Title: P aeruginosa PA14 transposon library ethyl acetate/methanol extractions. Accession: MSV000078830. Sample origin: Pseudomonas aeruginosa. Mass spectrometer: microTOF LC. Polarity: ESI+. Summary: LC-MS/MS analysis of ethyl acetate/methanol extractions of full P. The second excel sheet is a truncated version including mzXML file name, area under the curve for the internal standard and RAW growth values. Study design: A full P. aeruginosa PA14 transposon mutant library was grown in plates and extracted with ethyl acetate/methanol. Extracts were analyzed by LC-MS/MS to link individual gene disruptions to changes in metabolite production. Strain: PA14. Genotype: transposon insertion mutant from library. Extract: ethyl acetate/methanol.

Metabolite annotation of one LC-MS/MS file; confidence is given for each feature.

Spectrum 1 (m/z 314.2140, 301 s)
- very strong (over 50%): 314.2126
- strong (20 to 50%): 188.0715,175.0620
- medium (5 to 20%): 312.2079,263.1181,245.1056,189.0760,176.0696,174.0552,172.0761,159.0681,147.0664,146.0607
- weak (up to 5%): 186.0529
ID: Likely formula C20H27NO2 ([M+H]+, ion C20H28NO2+). Class: Quinolines and derivatives.
Ranked candidates for C20H27NO2 [M+H]+: 1-hydroxy-2-[(Z)-undec-4-enyl]quinolin-4-one, CCCCCCC=CCCCc1cc(=O)c2ccccc2n1O (0.22) | CCCCCCC=CCCCc1[nH]c2ccccc2c(=O)c1O (in silico) (0.03) | something else (0.75)
Peaks: 188.0715 C11H10NO2+ (loss of C9H18) | 186.0529 C11H8NO2+ (loss of C9H20) | 176.0696 C10H10NO2+ (loss of C10H18) | 174.0552 C10H8NO2+ (loss of C10H20) | 172.0761 C11H10NO+ (loss of C9H18O) | 146.0607 C9H8NO+ (loss of C11H20O)

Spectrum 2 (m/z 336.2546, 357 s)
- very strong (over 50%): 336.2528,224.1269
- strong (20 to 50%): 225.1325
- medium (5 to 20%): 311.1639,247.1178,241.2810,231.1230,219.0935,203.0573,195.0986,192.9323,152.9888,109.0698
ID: The ion is C20H34NO3+.
Peaks: 336.2528 precursor | 224.1269 C12H18NO3+ (loss of C8H16)

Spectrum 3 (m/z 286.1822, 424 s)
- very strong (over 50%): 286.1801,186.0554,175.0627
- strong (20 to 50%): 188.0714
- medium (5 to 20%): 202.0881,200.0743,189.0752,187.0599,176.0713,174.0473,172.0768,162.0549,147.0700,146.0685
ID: Likely formula C18H23NO2 ([M+H]+, ion C18H24NO2+). Class: Quinolines and derivatives.
Ranked candidates for C18H23NO2 [M+H]+: 1-hydroxy-2-(non-1-en-1-yl)quinolin-4-one, CCCCCCCC=Cc1cc(=O)c2ccccc2n1O (0.26) | CCCCCCCC=Cc1[nH]c2ccccc2c(=O)c1O (in silico) (0.09) | something else (0.65)
Peaks: 286.1801 precursor | 202.0881 C12H12NO2+ (loss of C6H12) | 188.0714 C11H10NO2+ (loss of C7H14) | 186.0554 C11H8NO2+ (loss of C7H16) | 176.0713 C10H10NO2+ (loss of C8H14) | 172.0768 C11H10NO+ (loss of C7H14O) | 162.0549 C9H8NO2+ (loss of C9H16)

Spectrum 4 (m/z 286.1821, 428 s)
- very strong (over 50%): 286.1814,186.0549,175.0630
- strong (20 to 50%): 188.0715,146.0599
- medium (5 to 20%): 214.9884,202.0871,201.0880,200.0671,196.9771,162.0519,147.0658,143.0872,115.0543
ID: Likely formula C18H23NO2 ([M+H]+, ion C18H24NO2+). Class: Quinolines and derivatives.
Ranked candidates for C18H23NO2 [M+H]+: 1-hydroxy-2-(non-1-en-1-yl)quinolin-4-one, CCCCCCCC=Cc1cc(=O)c2ccccc2n1O (0.30) | CCCCCCCC=Cc1[nH]c2ccccc2c(=O)c1O (in silico) (0.12) | something else (0.58)
Peaks: 286.1814 precursor | 202.0871 C12H12NO2+ (loss of C6H12) | 188.0715 C11H10NO2+ (loss of C7H14) | 186.0549 C11H8NO2+ (loss of C7H16) | 146.0599 C9H8NO+ (loss of C9H16O) | 143.0872 C11H11+ (loss of C7H13NO2) | 115.0543 C9H7+ (loss of C9H17NO2)

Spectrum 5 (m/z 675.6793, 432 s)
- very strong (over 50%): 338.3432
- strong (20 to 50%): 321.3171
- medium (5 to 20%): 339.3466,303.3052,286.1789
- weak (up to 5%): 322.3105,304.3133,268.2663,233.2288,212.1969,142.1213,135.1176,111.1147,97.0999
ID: The ion is C44H87N2O2+. Class: Fatty Acyls.
Peaks: 338.3432 C22H44NO+ | 321.3171 C22H41O+ | 303.3052 C22H39+ | 142.1213 C8H16NO+ | 135.1176 C10H15+

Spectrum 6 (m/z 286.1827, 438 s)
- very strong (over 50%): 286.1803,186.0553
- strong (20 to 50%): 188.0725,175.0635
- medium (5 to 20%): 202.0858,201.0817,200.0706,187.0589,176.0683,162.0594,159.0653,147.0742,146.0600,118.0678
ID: Likely formula C18H23NO2 ([M+H]+, ion C18H24NO2+). Class: Quinolines and derivatives.
Ranked candidates for C18H23NO2 [M+H]+: 1-hydroxy-2-(non-1-en-1-yl)quinolin-4-one, CCCCCCCC=Cc1cc(=O)c2ccccc2n1O (0.30) | CCCCCCCC=Cc1[nH]c2ccccc2c(=O)c1O (in silico) (0.12) | something else (0.58)
Peaks: 286.1803 precursor | 202.0858 C12H12NO2+ (loss of C6H12) | 200.0706 C12H10NO2+ (loss of C6H14) | 188.0725 C11H10NO2+ (loss of C7H14) | 186.0553 C11H8NO2+ (loss of C7H16) | 146.0600 C9H8NO+ (loss of C9H16O)
